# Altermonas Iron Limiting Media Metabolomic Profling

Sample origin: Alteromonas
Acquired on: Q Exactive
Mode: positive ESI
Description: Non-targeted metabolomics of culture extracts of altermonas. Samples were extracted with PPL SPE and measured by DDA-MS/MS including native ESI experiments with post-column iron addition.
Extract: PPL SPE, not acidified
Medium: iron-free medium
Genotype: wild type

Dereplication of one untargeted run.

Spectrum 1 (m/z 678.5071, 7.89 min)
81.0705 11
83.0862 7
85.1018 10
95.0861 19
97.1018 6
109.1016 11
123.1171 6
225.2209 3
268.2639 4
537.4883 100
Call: Level 3: PE 31:0 | C36H72NO8P | [M+H]+.
Assigned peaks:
81.0705: C6H9+
83.0862: C6H11+
85.1018: C6H13+
95.0861: C7H11+
97.1018: C7H13+
109.1016: C8H13+
123.1171: C9H15+
537.4883: C34H65O4+ (C2H8NO4P lost)

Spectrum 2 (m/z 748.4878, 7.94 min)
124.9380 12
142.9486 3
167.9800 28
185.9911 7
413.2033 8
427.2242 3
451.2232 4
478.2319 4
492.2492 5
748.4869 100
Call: No annotation.

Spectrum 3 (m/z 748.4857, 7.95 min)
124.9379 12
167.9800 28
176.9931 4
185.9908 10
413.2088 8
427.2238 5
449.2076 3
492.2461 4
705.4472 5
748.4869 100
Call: No confident match or formula.
